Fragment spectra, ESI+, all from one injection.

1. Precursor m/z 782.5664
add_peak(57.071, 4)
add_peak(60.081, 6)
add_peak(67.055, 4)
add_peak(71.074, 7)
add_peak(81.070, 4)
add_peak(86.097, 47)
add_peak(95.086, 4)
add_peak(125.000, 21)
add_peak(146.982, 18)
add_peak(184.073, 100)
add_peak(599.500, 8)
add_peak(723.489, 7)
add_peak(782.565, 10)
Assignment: Ion formula C42H82NNaO8P+; adduct and structure open. Likely class: Glycerophospholipids. Confidence 0.95. Eluted at 340 s.
Peaks: 57.071: C4H9+ | 60.081: C3H10N+ | 67.055: C5H7+ | 81.070: C6H9+ | 86.097: C5H12N+ | 95.086: C7H11+ | 146.982: C2H5NaO4P+ | 782.565: C42H82NNaO8P+ (precursor)

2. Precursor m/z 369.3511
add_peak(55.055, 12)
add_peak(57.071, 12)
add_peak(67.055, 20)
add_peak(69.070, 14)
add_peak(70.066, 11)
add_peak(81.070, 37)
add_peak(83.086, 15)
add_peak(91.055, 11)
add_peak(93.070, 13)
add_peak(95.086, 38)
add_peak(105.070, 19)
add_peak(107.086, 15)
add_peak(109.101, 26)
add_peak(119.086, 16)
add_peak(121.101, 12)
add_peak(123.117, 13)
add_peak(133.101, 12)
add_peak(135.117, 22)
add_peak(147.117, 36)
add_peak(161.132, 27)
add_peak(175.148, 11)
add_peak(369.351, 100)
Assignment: Level 4: C27H45+. Eluted at 340 s.
Peaks: 55.055: C4H7+ | 57.071: C4H9+ | 67.055: C5H7+ | 69.070: C5H9+ | 81.070: C6H9+ | 83.086: C6H11+ | 91.055: C7H7+ | 93.070: C7H9+ | 95.086: C7H11+ | 105.070: C8H9+ | 107.086: C8H11+ | 109.101: C8H13+ | 119.086: C9H11+ | 121.101: C9H13+ | 123.117: C9H15+ | 133.101: C10H13+ | 135.117: C10H15+ | 147.117: C11H15+ | 161.132: C12H17+ | 175.148: C13H19+ | 369.351: C27H45+ (precursor)

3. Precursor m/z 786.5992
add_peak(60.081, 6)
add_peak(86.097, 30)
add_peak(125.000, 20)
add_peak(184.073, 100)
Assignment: Fragments are those of a phosphatidylcholine. Mass fits PC 36:2, C44H84NO8P, as [M+H]+. Sum composition; the individual chains are not resolved. Eluted at 342 s.
Peaks: 60.081: C3H10N+ | 86.097: C5H12N+ | 125.000: C2H6O4P+ | 184.073: C5H15NO4P+

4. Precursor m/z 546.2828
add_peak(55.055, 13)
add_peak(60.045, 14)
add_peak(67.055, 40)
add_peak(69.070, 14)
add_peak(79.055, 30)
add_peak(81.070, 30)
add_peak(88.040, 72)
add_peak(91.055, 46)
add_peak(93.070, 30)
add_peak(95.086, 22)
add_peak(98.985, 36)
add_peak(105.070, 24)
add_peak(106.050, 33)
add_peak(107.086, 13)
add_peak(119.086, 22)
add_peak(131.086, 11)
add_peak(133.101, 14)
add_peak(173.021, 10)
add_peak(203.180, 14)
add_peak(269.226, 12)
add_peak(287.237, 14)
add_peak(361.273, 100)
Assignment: [M+H]+ of LPS 20:4, C26H44NO9P. Confidence 0.90. Eluted at 343 s.
Peaks: 55.055: C4H7+ | 60.045: C2H6NO+ | 67.055: C5H7+ | 69.070: C5H9+ | 79.055: C6H7+ | 81.070: C6H9+ | 88.040: C3H6NO2+ | 91.055: C7H7+ | 93.070: C7H9+ | 95.086: C7H11+ | 98.985: H4O4P+ | 105.070: C8H9+ | 106.050: C3H8NO3+ | 107.086: C8H11+ | 119.086: C9H11+ | 131.086: C10H11+ | 133.101: C10H13+ | 173.021: C3H10O6P+ | 203.180: C15H23+ | 269.226: C20H29+ | 287.237: C20H31O+ | 361.273: C23H37O3+

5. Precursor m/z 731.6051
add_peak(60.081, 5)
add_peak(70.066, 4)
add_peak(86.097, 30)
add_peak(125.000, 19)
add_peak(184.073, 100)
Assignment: Level 3: SM 36:1;O2 | C41H83N2O6P | [M+H]+. Eluted at 343 s.
Peaks: 60.081: C3H10N+ | 70.066: C4H8N+ | 86.097: C5H12N+ | 125.000: C2H6O4P+ | 184.073: C5H15NO4P+

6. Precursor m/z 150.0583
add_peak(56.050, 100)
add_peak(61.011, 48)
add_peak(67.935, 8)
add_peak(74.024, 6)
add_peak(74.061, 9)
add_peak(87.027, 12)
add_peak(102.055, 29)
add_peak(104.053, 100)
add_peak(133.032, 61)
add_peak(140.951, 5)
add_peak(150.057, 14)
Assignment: [M+H]+ of Methionine (C5H11NO2S); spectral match. CSCCC(N)C(=O)O. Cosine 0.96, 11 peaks. Eluted at 343 s.
Peaks: 56.050: C3H6N+ | 61.011: C2H5S+ | 74.024: C2H4NO2+ | 74.061: C3H8NO+ | 87.027: C4H7S+ | 102.055: C4H8NO2+ | 104.053: C4H10NS+ | 133.032: C5H9O2S+

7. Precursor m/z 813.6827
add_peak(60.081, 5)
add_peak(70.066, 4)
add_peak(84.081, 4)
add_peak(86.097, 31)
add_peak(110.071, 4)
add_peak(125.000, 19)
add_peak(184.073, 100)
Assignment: Level 3: SM 42:2;O2 | C47H93N2O6P | [M+H]+. Eluted at 345 s.
Peaks: 60.081: C3H10N+ | 70.066: C4H8N+ | 84.081: C5H10N+ | 86.097: C5H12N+ | 125.000: C2H6O4P+ | 184.073: C5H15NO4P+

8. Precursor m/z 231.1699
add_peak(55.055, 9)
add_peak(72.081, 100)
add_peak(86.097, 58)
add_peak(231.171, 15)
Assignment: C11H22N2O3, seen as [M+H]+. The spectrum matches ValylIsoleucine, CCC(C)C(NC(=O)C(N)C(C)C)C(=O)O (MSI level 2). Regioisomers cannot be ruled out by MS2. Compound class: Carboxylic acids and derivatives. Eluted at 346 s.
Peaks: 55.055: C4H7+ | 72.081: C4H10N+ | 86.097: C5H12N+ | 231.171: C11H23N2O3+ (precursor)

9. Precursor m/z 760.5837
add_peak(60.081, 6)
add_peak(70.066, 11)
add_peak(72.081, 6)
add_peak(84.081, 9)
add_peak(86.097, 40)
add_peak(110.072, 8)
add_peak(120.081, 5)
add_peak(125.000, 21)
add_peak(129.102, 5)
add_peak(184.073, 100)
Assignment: PC 34:1, C42H82NO8P, [M+H]+; phosphatidylcholine by its class-specific fragments. Sum composition; the individual chains are not resolved. Eluted at 348 s.
Peaks: 60.081: C3H10N+ | 70.066: C4H8N+ | 72.081: C4H10N+ | 84.081: C5H10N+ | 86.097: C5H12N+ | 120.081: C8H10N+ | 125.000: C2H6O4P+ | 184.073: C5H15NO4P+

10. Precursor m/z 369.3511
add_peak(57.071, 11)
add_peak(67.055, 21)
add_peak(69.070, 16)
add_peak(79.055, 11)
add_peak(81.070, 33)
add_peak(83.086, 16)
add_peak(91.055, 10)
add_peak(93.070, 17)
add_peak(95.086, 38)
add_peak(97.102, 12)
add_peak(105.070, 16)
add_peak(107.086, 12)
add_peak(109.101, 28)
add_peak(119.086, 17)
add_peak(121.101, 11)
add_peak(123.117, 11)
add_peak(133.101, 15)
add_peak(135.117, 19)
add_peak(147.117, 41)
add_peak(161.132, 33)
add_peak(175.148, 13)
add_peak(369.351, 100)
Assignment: Level 4: C27H45+. Eluted at 351 s.
Peaks: 57.071: C4H9+ | 67.055: C5H7+ | 69.070: C5H9+ | 79.055: C6H7+ | 81.070: C6H9+ | 83.086: C6H11+ | 91.055: C7H7+ | 93.070: C7H9+ | 95.086: C7H11+ | 97.102: C7H13+ | 105.070: C8H9+ | 107.086: C8H11+ | 109.101: C8H13+ | 119.086: C9H11+ | 121.101: C9H13+ | 123.117: C9H15+ | 133.101: C10H13+ | 135.117: C10H15+ | 147.117: C11H15+ | 161.132: C12H17+ | 175.148: C13H19+ | 369.351: C27H45+ (precursor)

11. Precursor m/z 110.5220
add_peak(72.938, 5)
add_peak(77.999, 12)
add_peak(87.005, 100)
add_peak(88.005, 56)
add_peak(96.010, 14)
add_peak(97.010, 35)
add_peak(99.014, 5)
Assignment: No annotation. Eluted at 352 s.

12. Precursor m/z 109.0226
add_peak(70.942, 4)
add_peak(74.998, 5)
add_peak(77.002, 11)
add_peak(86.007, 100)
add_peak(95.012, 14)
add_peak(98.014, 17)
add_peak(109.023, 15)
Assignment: No confident match or formula. Eluted at 353 s.

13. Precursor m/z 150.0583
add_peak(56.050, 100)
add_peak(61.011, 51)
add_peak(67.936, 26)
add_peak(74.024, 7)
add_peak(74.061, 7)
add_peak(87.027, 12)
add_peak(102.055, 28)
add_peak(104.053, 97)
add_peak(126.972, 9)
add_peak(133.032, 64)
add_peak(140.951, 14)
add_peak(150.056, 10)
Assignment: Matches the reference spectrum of Methionine. Formula C5H11NO2S, ion [M+H]+, structure CSCCC(N)C(=O)O. No standard was run, so an isomer is possible. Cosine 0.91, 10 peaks. Eluted at 354 s.
Peaks: 56.050: C3H6N+ | 61.011: C2H5S+ | 74.024: C2H4NO2+ | 74.061: C3H8NO+ | 87.027: C4H7S+ | 102.055: C4H8NO2+ | 104.053: C4H10NS+ | 133.032: C5H9O2S+

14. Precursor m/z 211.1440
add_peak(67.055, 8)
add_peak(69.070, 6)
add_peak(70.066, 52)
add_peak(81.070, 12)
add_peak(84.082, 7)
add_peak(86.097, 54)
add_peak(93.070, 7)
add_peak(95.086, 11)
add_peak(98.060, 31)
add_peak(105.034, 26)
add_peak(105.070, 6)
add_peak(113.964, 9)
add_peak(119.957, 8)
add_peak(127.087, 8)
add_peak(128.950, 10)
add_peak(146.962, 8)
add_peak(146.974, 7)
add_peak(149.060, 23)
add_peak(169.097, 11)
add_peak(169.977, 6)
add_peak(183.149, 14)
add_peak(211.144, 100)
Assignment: C11H19N2O2+; most likely C11H18N2O2 as [M+H]+. No structure assigned. Likely class: Carboxylic acids and derivatives. Confidence 0.95. Eluted at 354 s.
Possible structures for C11H18N2O2 [M+H]+ (probability): Cyclo(proline-leucine), CC(C)CC1NC(=O)C2CCCN2C1=O: 0.48 | something else: 0.52
Peaks: 67.055: C5H7+ | 69.070: C5H9+ | 70.066: C4H8N+ | 81.070: C6H9+ | 84.082: C5H10N+ | 86.097: C5H12N+ | 93.070: C7H9+ | 95.086: C7H11+ | 98.060: C5H8NO+ | 105.034: C7H5O+ | 105.070: C8H9+ | 127.087: C6H11N2O+ | 169.097: C8H13N2O2+ | 183.149: C10H19N2O+ | 211.144: C11H19N2O2+ (precursor)

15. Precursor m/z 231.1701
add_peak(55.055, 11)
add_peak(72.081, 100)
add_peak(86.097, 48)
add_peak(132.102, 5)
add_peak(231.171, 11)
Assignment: [M+H]+ of ValylIsoleucine (C11H22N2O3); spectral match. CCC(C)C(NC(=O)C(N)C(C)C)C(=O)O Regioisomers cannot be ruled out by MS2. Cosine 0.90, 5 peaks. Eluted at 357 s.
Peaks: 55.055: C4H7+ | 72.081: C4H10N+ | 86.097: C5H12N+ | 132.102: C6H14NO2+ | 231.171: C11H23N2O3+ (precursor)

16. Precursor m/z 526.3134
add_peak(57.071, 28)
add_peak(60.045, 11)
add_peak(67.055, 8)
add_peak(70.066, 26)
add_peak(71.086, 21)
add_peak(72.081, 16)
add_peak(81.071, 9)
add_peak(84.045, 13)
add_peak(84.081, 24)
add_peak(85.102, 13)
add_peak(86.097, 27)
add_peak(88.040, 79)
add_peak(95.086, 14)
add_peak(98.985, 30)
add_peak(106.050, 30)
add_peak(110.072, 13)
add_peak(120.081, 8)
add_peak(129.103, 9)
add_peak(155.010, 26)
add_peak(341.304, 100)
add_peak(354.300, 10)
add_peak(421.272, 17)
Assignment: [M+H]+ of LPS 18:0, C24H48NO9P. Confidence 0.91. Eluted at 357 s.
Peaks: 57.071: C4H9+ | 60.045: C2H6NO+ | 67.055: C5H7+ | 70.066: C4H8N+ | 71.086: C5H11+ | 72.081: C4H10N+ | 81.071: C6H9+ | 84.045: C4H6NO+ | 84.081: C5H10N+ | 85.102: C6H13+ | 86.097: C5H12N+ | 88.040: C3H6NO2+ | 95.086: C7H11+ | 98.985: H4O4P+ | 106.050: C3H8NO3+ | 120.081: C8H10N+ | 155.010: C3H8O5P+ | 341.304: C21H41O3+ | 354.300: C21H40NO3+ | 421.272: C21H42O6P+

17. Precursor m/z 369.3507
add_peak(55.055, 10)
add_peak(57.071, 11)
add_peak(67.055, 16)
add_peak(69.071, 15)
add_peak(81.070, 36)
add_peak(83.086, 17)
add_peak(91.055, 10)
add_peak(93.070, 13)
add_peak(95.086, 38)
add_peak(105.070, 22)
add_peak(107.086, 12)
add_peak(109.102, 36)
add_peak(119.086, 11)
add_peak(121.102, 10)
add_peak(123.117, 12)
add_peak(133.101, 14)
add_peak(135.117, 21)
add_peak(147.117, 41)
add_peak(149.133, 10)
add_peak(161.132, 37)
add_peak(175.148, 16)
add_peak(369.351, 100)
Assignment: The ion is best explained as C27H45+. Eluted at 361 s.
Peaks: 55.055: C4H7+ | 57.071: C4H9+ | 67.055: C5H7+ | 69.071: C5H9+ | 81.070: C6H9+ | 83.086: C6H11+ | 91.055: C7H7+ | 93.070: C7H9+ | 95.086: C7H11+ | 105.070: C8H9+ | 107.086: C8H11+ | 109.102: C8H13+ | 119.086: C9H11+ | 121.102: C9H13+ | 123.117: C9H15+ | 133.101: C10H13+ | 135.117: C10H15+ | 147.117: C11H15+ | 149.133: C11H17+ | 161.132: C12H17+ | 175.148: C13H19+ | 369.351: C27H45+ (precursor)

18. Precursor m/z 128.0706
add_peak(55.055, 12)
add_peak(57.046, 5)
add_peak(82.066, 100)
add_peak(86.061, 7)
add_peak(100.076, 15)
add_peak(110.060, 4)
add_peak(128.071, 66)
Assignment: Ion formula C6H10NO2+; adduct and structure open. Likely class: Carboxylic acids and derivatives. Confidence 1.00. Eluted at 362 s.
Peaks: 55.055: C4H7+ | 82.066: C5H8N+ | 86.061: C4H8NO+ | 100.076: C5H10NO+ | 110.060: C6H8NO+ | 128.071: C6H10NO2+ (precursor)

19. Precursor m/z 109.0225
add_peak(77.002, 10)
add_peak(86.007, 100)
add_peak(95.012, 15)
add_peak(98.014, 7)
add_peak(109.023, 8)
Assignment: Not annotated. Eluted at 364 s.

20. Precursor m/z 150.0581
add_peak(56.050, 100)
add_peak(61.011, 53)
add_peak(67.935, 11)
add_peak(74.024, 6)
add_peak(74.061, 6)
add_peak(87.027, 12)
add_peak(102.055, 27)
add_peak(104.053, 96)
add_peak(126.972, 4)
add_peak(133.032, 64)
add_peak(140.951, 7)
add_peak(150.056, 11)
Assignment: [M+H]+ of Methionine (C5H11NO2S); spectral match. CSCCC(N)C(=O)O Regioisomers cannot be ruled out by MS2. Compound class: Organic acids and derivatives / Carboxylic acids and derivatives. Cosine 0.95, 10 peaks. Eluted at 364 s.
Peaks: 56.050: C3H6N+ | 61.011: C2H5S+ | 74.024: C2H4NO2+ | 74.061: C3H8NO+ | 87.027: C4H7S+ | 102.055: C4H8NO2+ | 104.053: C4H10NS+ | 133.032: C5H9O2S+

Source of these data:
Sample origin: Golden Syrian hamster
Mass spectrometer: Q Exactive Plus
Preparation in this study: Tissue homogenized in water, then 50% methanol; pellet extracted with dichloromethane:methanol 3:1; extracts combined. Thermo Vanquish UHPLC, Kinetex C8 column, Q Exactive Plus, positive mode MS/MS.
Material: gut
Treatment: antibiotics
Health: uninfected
Method: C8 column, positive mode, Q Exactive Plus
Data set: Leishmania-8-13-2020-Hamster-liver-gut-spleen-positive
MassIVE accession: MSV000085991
